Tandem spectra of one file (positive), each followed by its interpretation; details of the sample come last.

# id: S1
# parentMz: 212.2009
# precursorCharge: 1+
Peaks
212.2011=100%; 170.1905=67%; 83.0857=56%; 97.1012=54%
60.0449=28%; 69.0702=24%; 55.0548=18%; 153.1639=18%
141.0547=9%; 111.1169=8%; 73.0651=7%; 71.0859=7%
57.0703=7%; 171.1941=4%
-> Ion formula C13H26NO+; adduct and structure open. Estimated probability 1.00. RT 11.8 min.
Peaks: 212.2011: precursor | 170.1905: C11H24N+ loss of C2H2O | 153.1639: C11H21+ loss of C2H5NO | 111.1169: C8H15+ loss of C5H11NO | 97.1012: C7H13+ loss of C6H13NO | 83.0857: C6H11+ loss of C7H15NO | 73.0651: C4H9O+ loss of C9H17N | 71.0859: C5H11+ loss of C8H15NO | 69.0702: C5H9+ loss of C8H17NO | 60.0449: C2H6NO+ loss of C11H20 | 57.0703: C4H9+ loss of C9H17NO | 55.0548: C4H7+ loss of C9H19NO

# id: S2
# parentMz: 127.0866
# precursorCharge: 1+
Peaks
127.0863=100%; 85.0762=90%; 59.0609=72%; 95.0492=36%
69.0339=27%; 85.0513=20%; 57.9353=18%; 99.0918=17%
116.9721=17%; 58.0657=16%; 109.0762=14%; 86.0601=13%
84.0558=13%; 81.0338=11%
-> Likely formula C6H10N2O ([M+H]+, ion C6H11N2O+). Estimated probability 0.91. RT 11.8 min.
Peaks: 127.0863: precursor | 109.0762: C6H9N2+ loss of H2O | 99.0918: C5H11N2+ loss of CO | 86.0601: C4H8NO+ loss of C2H3N | 85.0762: C4H9N2+ loss of C2H2O | 81.0338: C5H5O+ loss of CH6N2 | 69.0339: C4H5O+ loss of C2H6N2 | 59.0609: C2H7N2+ loss of C4H4O | 58.0657: C3H8N+ loss of C3H3NO
Structure candidates for C6H10N2O [M+H]+, most likely first: 2,4-dimethyl-4,5-dihydro-1H-pyrimidin-6-one, CC1=NC(C)CC(=O)N1: 0.37 | 3,4-dimethyl-4,5-dihydro-1H-pyridazin-6-one, CC1=NNC(=O)CC1C: 0.05 | not listed: 0.58

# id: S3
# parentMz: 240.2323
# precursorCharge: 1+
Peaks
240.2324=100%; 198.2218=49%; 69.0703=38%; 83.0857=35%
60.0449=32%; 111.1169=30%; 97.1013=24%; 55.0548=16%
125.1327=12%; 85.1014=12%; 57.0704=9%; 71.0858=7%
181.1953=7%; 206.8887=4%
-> Ion formula C15H30NO+; adduct and structure open. Estimated probability 1.00. RT 11.8 min.
Peaks: 240.2324: precursor | 198.2218: C13H28N+ loss of C2H2O | 181.1953: C13H25+ loss of C2H5NO | 125.1327: C9H17+ loss of C6H13NO | 111.1169: C8H15+ loss of C7H15NO | 97.1013: C7H13+ loss of C8H17NO | 85.1014: C6H13+ loss of C9H17NO | 83.0857: C6H11+ loss of C9H19NO | 71.0858: C5H11+ loss of C10H19NO | 69.0703: C5H9+ loss of C10H21NO | 60.0449: C2H6NO+ loss of C13H24 | 57.0704: C4H9+ loss of C11H21NO | 55.0548: C4H7+ loss of C11H23NO

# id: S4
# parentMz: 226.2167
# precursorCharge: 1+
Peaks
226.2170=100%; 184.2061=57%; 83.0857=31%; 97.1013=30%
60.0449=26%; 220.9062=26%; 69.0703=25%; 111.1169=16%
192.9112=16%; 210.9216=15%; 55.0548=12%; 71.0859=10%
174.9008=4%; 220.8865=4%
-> Ion formula C14H28NO+; adduct and structure open. Estimated probability 1.00. RT 11.8 min.
Peaks: 226.2170: precursor | 184.2061: C12H26N+ loss of C2H2O | 111.1169: C8H15+ loss of C6H13NO | 97.1013: C7H13+ loss of C7H15NO | 83.0857: C6H11+ loss of C8H17NO | 71.0859: C5H11+ loss of C9H17NO | 69.0703: C5H9+ loss of C9H19NO | 60.0449: C2H6NO+ loss of C12H22 | 55.0548: C4H7+ loss of C10H21NO

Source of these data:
Acquired on: Q Exactive
Run details: run type: blank
Project: SEED - Saliva Dataset
